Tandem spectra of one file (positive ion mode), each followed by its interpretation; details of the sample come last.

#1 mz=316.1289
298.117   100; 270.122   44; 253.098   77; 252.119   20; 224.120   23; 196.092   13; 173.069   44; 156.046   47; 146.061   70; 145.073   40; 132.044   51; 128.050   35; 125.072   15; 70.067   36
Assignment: Likely formula C16H17N3O4 ([M+H]+, ion C16H18N3O4+). (p = 0.95). Retention time: 334 s.
Possible structures for C16H17N3O4 [M+H]+ (probability): 17% Asperochramide D, O=C1NC(CC2(O)C(=O)Nc3ccccc32)C(=O)N2CCCC12; 3% O=C1C2CC3(O)c4cccc(O)c4NC3N2C(=O)C2CCCN12 (in silico); 80% other
Peak assignments: 298.117 C16H16N3O3+ loss of H2O; 270.122 C15H16N3O2+ loss of CH2O2; 253.098 C15H13N2O2+ loss of CH5NO2; 224.120 C14H14N3+ loss of C2H4O4; 146.061 C9H8NO+ loss of C7H10N2O3; 132.044 C8H6NO+ loss of C8H12N2O3; 128.050 C9H6N+ loss of C7H12N2O4

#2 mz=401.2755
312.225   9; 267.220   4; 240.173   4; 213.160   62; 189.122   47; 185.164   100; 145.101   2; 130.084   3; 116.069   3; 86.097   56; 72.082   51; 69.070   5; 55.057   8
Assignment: Likely formula C19H36N4O5 ([M+H]+, ion C19H37N4O5+). Likely class: Polypeptides. (p = 0.97). Retention time: 333 s.
Peak assignments: 213.160 C11H21N2O2+ loss of C8H16N2O3; 189.122 C8H17N2O3+; 185.164 C10H21N2O+; 86.097 C5H12N+; 69.070 C5H9+

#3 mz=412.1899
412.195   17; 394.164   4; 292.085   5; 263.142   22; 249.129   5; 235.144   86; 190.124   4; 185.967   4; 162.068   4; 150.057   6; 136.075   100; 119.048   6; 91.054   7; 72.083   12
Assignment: Likely formula C19H29N3O5S ([M+H]+, ion C19H30N3O5S+). (p = 0.97). Retention time: 368 s.
Possible structures for C19H29N3O5S [M+H]+ (probability): 45% Tyr-Val-Met, CSCCC(NC(=O)C(NC(=O)C(N)Cc1ccc(O)cc1)C(C)C)C(=O)O; 55% other
Peak assignments: 412.195 precursor; 263.142 C11H23N2O3S+ loss of C8H7NO2; 249.129 C18H17O+ loss of CH13N3O4S; 235.144 C13H19N2O2+ loss of C6H11NO3S; 190.124 C12H16NO+; 150.057 C5H12NO2S+; 136.075 C8H10NO+; 91.054 C7H7+

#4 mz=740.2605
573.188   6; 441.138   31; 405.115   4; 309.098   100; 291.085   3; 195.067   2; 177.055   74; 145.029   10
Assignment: Likely formula C30H42O20 ([M+NH4]+, ion C30H46NO20+). Likely class: Cinnamic acids and derivatives. (p = 0.99). Retention time: 354 s.
Possible structures for C30H42O20 [M+NH4]+ (probability): 14% COc1cc(C=CC(=O)OCC2OC(OC3C(OC4OCC(O)C(O)C4O)COC(OC(CO)C(O)C(O)C=O)C3O)C(O)C2O)ccc1O; 13% COc1cc(C=CC(=O)OCC2OC(OC3C(O)COC(OC4COC(O)C(O)C4O)C3O)C(OC3OCC(O)C(O)C3O)C2O)ccc1O; 7% COc1cc(C=CC(=O)OCC2OC(OC3C(O)COC(OC4COC(OC5COC(O)C(O)C5O)C(O)C4O)C3O)C(O)C2O)ccc1O; 3% COc1cc(C=CC(=O)OCC2OC(OC3C(OC4OCC(OC5OCC(O)C(O)C5O)C(O)C4O)COC(O)C3O)C(O)C2O)ccc1O; 63% other
Peak assignments: 573.188 C18H37O20+ loss of C12H9N; 441.138 C20H25O11+; 309.098 C15H17O7+; 177.055 C10H9O3+; 145.029 C9H5O2+

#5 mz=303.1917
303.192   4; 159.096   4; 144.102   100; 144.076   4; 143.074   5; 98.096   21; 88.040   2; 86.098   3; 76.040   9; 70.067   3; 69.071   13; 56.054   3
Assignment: Likely formula C14H26N2O5 ([M+H]+, ion C14H27N2O5+). Likely class: Carboxylic acids and derivatives. (p = 0.93). Retention time: 331 s.
Peak assignments: 303.192 precursor; 144.102 C7H14NO2+ loss of C7H13NO3; 98.096 C6H12N+; 76.040 C2H6NO2+

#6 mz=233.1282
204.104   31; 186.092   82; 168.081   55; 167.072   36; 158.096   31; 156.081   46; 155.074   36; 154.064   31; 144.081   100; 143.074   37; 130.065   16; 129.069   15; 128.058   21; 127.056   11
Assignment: Likely formula C13H16N2O2 ([M+H]+, ion C13H17N2O2+). (p = 1.00). Retention time: 356 s.
Peak assignments: 186.092 C12H12NO+ loss of CH5NO; 168.081 C12H10N+ loss of CH7NO2; 167.072 C12H9N+•; 158.096 C11H12N+ loss of C2H5NO2; 156.081 C11H10N+ loss of C2H7NO2; 155.074 C11H9N+•; 154.064 C11H8N+ loss of C2H9NO2; 144.081 C10H10N+ loss of C3H7NO2; 130.065 C9H8N+ loss of C4H9NO2; 129.069 C10H9+ loss of C3H8N2O2

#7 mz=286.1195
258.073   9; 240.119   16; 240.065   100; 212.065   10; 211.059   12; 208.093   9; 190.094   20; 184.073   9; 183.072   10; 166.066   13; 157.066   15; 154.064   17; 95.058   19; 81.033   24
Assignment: Not annotated. Retention time: 350 s.

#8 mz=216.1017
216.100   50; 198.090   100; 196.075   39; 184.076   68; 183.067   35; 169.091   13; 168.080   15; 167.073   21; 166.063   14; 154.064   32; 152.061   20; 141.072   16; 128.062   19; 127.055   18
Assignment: Level 4: C13H13NO2 | [M+H]+. Retention time: 367 s.
Peak assignments: 216.100 precursor; 198.090 C13H12NO+ loss of H2O; 184.076 C12H10NO+ loss of CH4O; 183.067 C12H9NO+•; 168.080 C12H10N+ loss of CH4O2; 167.073 C12H9N+•; 154.064 C11H8N+ loss of C2H6O2; 152.061 C12H8+•; 128.062 C10H8+•; 127.055 C10H7+ loss of C3H7NO2

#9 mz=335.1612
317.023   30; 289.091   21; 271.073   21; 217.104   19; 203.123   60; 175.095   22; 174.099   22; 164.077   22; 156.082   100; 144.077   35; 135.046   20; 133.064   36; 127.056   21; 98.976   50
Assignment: Unknown. Retention time: 359 s.

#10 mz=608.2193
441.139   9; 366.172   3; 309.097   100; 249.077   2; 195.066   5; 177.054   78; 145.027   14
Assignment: Likely formula C25H34O16 ([M+NH4]+, ion C25H38NO16+). Likely class: Cinnamic acids and derivatives. (p = 0.99). Retention time: 350 s.
Possible structures for C25H34O16 [M+NH4]+ (probability): 5% COc1cc(C=CC(=O)OCC2OC(OC3C(O)COC(OC(CO)C(O)C(O)C=O)C3O)C(O)C2O)ccc1O; 5% COc1cc(C=CC(=O)OCC2OC(OC3C(O)COC(OC4COC(O)C(O)C4O)C3O)C(O)C2O)ccc1O; 90% other
Peak assignments: 441.139 C20H25O11+ loss of C5H13NO5; 309.097 C15H17O7+; 195.066 C10H11O4+; 177.054 C10H9O3+; 145.027 C9H5O2+

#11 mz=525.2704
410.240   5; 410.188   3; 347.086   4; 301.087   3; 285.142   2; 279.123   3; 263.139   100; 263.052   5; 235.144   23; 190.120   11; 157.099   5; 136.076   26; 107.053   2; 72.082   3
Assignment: Ion formula C28H37N4O6+; adduct and structure open. Likely class: Carboxylic acids and derivatives. (p = 1.00). Retention time: 361 s.
Peak assignments: 263.139 C14H19N2O3+; 235.144 C13H19N2O2+; 136.076 C8H10NO+

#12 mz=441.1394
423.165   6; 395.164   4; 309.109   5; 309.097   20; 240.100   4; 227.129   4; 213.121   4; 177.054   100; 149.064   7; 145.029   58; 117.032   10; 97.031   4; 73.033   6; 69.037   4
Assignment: Ion formula C20H25O11+; adduct and structure open. Possibly formed in the source. (p = 0.99). Retention time: 355 s.
Peak assignments: 309.097 C15H17O7+ loss of C5H8O4; 177.054 C10H9O3+; 145.029 C9H5O2+; 117.032 C8H5O+

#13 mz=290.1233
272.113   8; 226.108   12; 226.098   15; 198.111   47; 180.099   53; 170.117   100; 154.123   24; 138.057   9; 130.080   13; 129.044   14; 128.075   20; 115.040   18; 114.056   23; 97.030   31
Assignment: Likely formula C12H19NO7 ([M+H]+, ion C12H20NO7+). Likely class: Carboxylic acids and derivatives. (p = 0.93). Retention time: 368 s.
Peak assignments: 272.113 C12H18NO6+ loss of H2O; 226.108 C11H16NO4+ loss of CH2O2 + H2O; 198.111 C10H16NO3+ loss of C2H4O4; 170.117 C9H16NO2+ loss of C3H4O5; 154.123 C9H16NO+ loss of C3H4O6; 115.040 C5H7O3+ loss of C7H13NO4; 114.056 C5H8NO2+ loss of C7H12O5; 97.030 C5H5O2+ loss of C7H15NO5

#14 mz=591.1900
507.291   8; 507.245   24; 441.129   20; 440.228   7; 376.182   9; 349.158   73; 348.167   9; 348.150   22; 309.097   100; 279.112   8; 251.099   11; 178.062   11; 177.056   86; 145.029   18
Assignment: Ion formula C25H35O16+; adduct and structure open. Another ion of the same compound would help confirm this. (p = 0.97). Retention time: 350 s.
Peak assignments: 309.097 C15H17O7+; 177.056 C10H9O3+; 145.029 C9H5O2+

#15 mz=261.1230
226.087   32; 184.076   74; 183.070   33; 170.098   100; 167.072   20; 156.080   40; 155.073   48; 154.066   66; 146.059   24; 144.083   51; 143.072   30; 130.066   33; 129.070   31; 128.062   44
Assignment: Precursor ion composition C14H17N2O3+; no structure assigned. Retention time: 364 s.
Peak assignments: 226.087 C14H12NO2+ loss of H2O + NH3; 184.076 C12H10NO+ loss of C2H7NO2; 170.098 C12H12N+ loss of C2H5NO3; 167.072 C12H9N+•; 156.080 C11H10N+ loss of C3H7NO3; 155.073 C11H9N+•; 154.066 C11H8N+ loss of C3H9NO3; 146.059 C9H8NO+ loss of C5H9NO2; 143.072 C10H9N+•; 130.066 C9H8N+ loss of C5H9NO3; 129.070 C10H9+ loss of C4H8N2O3; 128.062 C10H8+•

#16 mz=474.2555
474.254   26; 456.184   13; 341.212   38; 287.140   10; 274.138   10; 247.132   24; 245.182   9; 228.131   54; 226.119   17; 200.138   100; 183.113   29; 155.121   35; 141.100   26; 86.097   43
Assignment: Likely formula C20H35N5O8 ([M+H]+, ion C20H36N5O8+). (p = 0.95). Retention time: 362 s.
Peak assignments: 474.254 precursor; 274.138 C11H20N3O5+; 228.131 C5H18N5O5+; 226.119 C10H16N3O3+; 200.138 C9H18N3O2+; 183.113 C9H15N2O2+; 86.097 C5H12N+

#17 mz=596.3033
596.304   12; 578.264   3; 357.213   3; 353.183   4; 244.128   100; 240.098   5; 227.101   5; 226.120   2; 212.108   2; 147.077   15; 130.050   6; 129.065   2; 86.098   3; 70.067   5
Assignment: Likely formula C26H41N7O9 ([M+H]+, ion C26H42N7O9+). Likely class: Polypeptides. (p = 0.99). Retention time: 342 s.
Peak assignments: 596.304 precursor; 244.128 C10H18N3O4+; 147.077 C5H11N2O3+; 130.050 C5H8NO3+

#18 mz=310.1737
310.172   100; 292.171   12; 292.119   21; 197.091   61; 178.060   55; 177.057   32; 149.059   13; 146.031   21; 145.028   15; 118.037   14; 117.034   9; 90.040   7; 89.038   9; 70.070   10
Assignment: Likely formula C13H25N3O4 ([M+Na]+, ion C13H25N3NaO4+). Another ion of the same compound would help confirm this. (p = 0.93). Retention time: 375 s.
Peak assignments: 310.172 precursor; 197.091 C7H14N2NaO3+ loss of C6H11NO; 178.060 C6H9N3NaO2+ loss of C7H16O2; 149.059 C9H9O2+ loss of C4H16N3NaO2; 145.028 C9H5O2+ loss of C4H20N3NaO2; 118.037 C4H5N3Na+ loss of C9H20O4; 117.034 C8H5O+ loss of C5H20N3NaO3; 89.038 C7H5+

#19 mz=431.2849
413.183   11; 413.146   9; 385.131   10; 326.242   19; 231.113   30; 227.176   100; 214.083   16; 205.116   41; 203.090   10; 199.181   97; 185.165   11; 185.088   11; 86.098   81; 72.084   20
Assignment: Likely formula C20H38N4O6 ([M+H]+, ion C20H39N4O6+). Likely class: Polypeptides. (p = 0.94). Retention time: 333 s.
Peak assignments: 326.242 C17H32N3O3+ loss of C3H7NO3; 231.113 C13H15N2O2+; 227.176 C12H23N2O2+; 214.083 C8H12N3O4+; 199.181 C11H23N2O+; 185.165 C10H21N2O+

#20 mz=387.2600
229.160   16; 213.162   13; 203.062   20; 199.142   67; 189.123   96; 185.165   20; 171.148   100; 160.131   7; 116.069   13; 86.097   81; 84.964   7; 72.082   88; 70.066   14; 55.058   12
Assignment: Likely formula C18H34N4O5 ([M+H]+, ion C18H35N4O5+). Likely class: Polypeptides. (p = 0.95). Retention time: 338 s.
Peak assignments: 229.160 C16H21O+ loss of C2H14N4O4; 189.123 C8H17N2O3+ loss of C10H18N2O2; 185.165 C10H21N2O+; 171.148 C9H19N2O+; 86.097 C5H12N+; 70.066 C4H8N+

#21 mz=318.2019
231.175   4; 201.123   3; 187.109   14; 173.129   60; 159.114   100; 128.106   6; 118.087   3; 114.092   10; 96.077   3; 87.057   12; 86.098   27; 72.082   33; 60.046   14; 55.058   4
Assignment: Likely formula C14H27N3O5 ([M+H]+, ion C14H28N3O5+). Likely class: Carboxylic acids and derivatives. (p = 0.96). Retention time: 352 s.
Possible structures for C14H27N3O5 [M+H]+ (probability): 12% Ser-Val-Leu, CC(C)CC(NC(=O)C(NC(=O)C(N)CO)C(C)C)C(=O)O; 12% Ser-Val-Ile, CCC(C)C(NC(=O)C(NC(=O)C(N)CO)C(C)C)C(=O)O; 76% other
Peak assignments: 187.109 C8H15N2O3+ loss of C6H13NO2; 173.129 C8H17N2O2+ loss of C6H11NO3; 159.114 C7H15N2O2+ loss of C7H13NO3; 128.106 C7H14NO+ loss of C7H14N2O4; 114.092 C6H12NO+

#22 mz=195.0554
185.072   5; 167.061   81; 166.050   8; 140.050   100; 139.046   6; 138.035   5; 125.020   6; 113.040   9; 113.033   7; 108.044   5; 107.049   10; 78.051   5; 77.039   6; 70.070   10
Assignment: Ion formula C12H7N2O+; adduct and structure open. Another ion of the same compound would help confirm this. (p = 0.98). Retention time: 336 s.
Peak assignments: 167.061 C11H7N2+ loss of CO; 140.050 C10H6N+ loss of C2HNO

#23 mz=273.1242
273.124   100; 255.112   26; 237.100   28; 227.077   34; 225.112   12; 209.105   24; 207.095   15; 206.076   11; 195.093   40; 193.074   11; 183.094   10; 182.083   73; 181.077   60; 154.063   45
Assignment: Likely formula C15H16N2O3 ([M+H]+, ion C15H17N2O3+). (p = 0.94). Retention time: 357 s.
Possible structures for C15H16N2O3 [M+H]+ (probability): 19% 4-(9H-Pyrido[3,4-b]indol-1-yl)-1,2,4-butanetriol, OCC(O)CC(O)c1nccc2c1[nH]c1ccccc12; 12% OCC(O)C(O)Cc1nccc2c1[nH]c1ccccc12 (in silico); 69% other
Peak assignments: 273.124 precursor; 255.112 C15H15N2O2+ loss of H2O; 209.105 C11H15NO3+•; 195.093 C13H11N2+ loss of C2H6O3; 193.074 C10H11NO3+•; 182.083 C12H10N2+•; 181.077 C12H9N2+ loss of C3H8O3; 154.063 C8H10O3+•

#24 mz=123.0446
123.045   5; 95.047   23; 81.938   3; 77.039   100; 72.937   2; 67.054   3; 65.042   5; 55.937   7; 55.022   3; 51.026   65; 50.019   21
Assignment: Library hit: 4-hydroxybenzaldehyde; C7H6O2; [M+H]+; O=Cc1ccc(O)cc1. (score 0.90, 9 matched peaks). Retention time: 335 s.
Peak assignments: 123.045 precursor; 77.039 C6H5+ phenyl; 67.054 C5H7+ loss of C2O2

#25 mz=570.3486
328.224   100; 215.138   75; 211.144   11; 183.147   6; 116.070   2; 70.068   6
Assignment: Likely formula C27H47N5O8 ([M+H]+, ion C27H48N5O8+). (p = 0.98). Retention time: 349 s.
Peak assignments: 328.224 C16H30N3O4+; 215.138 C10H19N2O3+; 211.144 C11H19N2O2+

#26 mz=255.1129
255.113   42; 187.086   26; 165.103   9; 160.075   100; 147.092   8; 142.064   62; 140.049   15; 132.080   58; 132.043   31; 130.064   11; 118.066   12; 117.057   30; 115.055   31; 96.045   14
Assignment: Likely formula C15H14N2O2 ([M+H]+, ion C15H15N2O2+). Likely class: Pyrrolidines. (p = 0.99). Retention time: 356 s.
Possible structures for C15H14N2O2 [M+H]+ (probability): 17% O=C1Nc2ccccc2C12CCNC2c1ccco1 (in silico); 83% other
Peak assignments: 255.113 precursor; 187.086 C11H11N2O+ loss of C4H4O; 160.075 C10H10NO+ loss of C5H5NO; 147.092 C9H11N2+ loss of C6H4O2; 142.064 C10H8N+ loss of C5H7NO2; 140.049 C10H6N+ loss of C5H9NO2; 132.080 C9H10N+ loss of C6H5NO2; 132.043 C8H6NO+ loss of C7H9NO; 130.064 C9H8N+ loss of C6H7NO2; 118.066 C8H8N+ loss of C7H7NO2; 117.057 C8H7N+•; 115.055 C9H7+ loss of C6H8N2O2; 96.045 C5H6NO+ loss of C10H9NO

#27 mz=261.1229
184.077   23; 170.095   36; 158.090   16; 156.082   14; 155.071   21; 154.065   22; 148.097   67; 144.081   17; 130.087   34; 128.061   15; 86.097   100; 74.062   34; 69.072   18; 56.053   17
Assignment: Precursor ion composition C14H17N2O3+; no structure assigned. Retention time: 333 s.
Peak assignments: 184.077 C12H10NO+ loss of C2H7NO2; 156.082 C11H10N+ loss of C3H7NO3; 155.071 C8H11O3+ loss of C6H6N2; 154.065 C11H8N+ loss of C3H9NO3; 144.081 C10H10N+ loss of C4H7NO3; 130.087 C6H12NO2+ loss of C8H5NO; 86.097 C5H12N+ loss of C9H5NO3

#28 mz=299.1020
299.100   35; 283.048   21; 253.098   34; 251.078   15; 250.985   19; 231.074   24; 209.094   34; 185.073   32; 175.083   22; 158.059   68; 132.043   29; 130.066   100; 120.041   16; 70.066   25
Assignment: Likely formula C16H14N2O4 ([M+H]+, ion C16H15N2O4+). (p = 0.95). Retention time: 366 s.
Possible structures for C16H14N2O4 [M+H]+ (probability): 13% O=C(O)C1CC2(C(=O)Nc3ccccc32)C(c2ccco2)N1 (in silico); 87% other
Peak assignments: 299.100 precursor; 253.098 C15H13N2O2+ loss of CH2O2; 158.059 C10H8NO+ loss of C6H7NO3; 130.066 C9H8N+ loss of C7H7NO4; 70.066 C4H8N+

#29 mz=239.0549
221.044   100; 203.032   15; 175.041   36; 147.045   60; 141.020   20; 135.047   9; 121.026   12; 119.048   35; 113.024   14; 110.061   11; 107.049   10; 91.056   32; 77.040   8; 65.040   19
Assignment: Ion formula C11H11O6+; adduct and structure open. Another ion of the same compound would help confirm this. (p = 0.94). Retention time: 370 s.
Peak assignments: 221.044 C11H9O5+ loss of H2O; 147.045 C9H7O2+ loss of C2H4O4; 119.048 C8H7O+ loss of C3H4O5; 113.024 C5H5O3+ loss of C6H6O3; 107.049 C7H7O+ loss of C4H4O5

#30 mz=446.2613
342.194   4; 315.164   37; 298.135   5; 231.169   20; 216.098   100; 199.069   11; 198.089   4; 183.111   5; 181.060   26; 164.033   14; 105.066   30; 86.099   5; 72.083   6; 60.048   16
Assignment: Likely formula C19H35N5O7 ([M+H]+, ion C19H36N5O7+). Likely class: Carboxylic acids and derivatives. (p = 0.94). Retention time: 336 s.
Peak assignments: 342.194 C18H24N5O2+ loss of CH12O5; 315.164 C13H23N4O5+ loss of C6H13NO2; 298.135 C8H20N5O7+ loss of C11H16; 216.098 C8H14N3O4+; 181.060 C8H9N2O3+; 164.033 C6H4N4O2+•; 105.066 C3H9N2O2+

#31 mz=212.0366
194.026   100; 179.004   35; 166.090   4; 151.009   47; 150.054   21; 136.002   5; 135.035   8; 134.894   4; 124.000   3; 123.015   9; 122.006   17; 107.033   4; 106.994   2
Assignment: Ion formula probably C9H10NO3S+. (p = 0.69). Retention time: 352 s.
Possible structures for C9H9NO3S [M+H]+ (probability): 11% COc1cc2sc(CO)nc2cc1O (in silico); 4% COc1cc2nc(CO)sc2cc1O (in silico); 85% other
Peak assignments: 194.026 C9H8NO2S+ loss of H2O; 179.004 C8H5NO2S+•; 151.009 C7H5NOS+•; 150.054 C8H8NO2+ loss of CH2OS; 122.006 C6H4NS+ loss of C3H6O3

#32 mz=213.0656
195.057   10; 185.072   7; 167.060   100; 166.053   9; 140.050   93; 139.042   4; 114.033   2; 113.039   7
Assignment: Likely formula C12H8N2O2 ([M+H]+, ion C12H9N2O2+). (p = 0.99). Retention time: 339 s.
Peak assignments: 195.057 C12H7N2O+ loss of H2O; 185.072 C11H9N2O+ loss of CO; 167.060 C11H7N2+ loss of CH2O2; 140.050 C10H6N+ loss of C2H3NO2; 113.039 C9H5+ loss of C3H4N2O2

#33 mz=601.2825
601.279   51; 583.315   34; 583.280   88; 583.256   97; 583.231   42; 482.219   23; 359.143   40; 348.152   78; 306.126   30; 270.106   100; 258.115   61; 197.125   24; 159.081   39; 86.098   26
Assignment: Unassigned. Retention time: 340 s.

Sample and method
Source given for the study: vinegar
Acquired on: Agilent 5977B,  TripleTOF5600
Run details: material: commercial vinegar
Study: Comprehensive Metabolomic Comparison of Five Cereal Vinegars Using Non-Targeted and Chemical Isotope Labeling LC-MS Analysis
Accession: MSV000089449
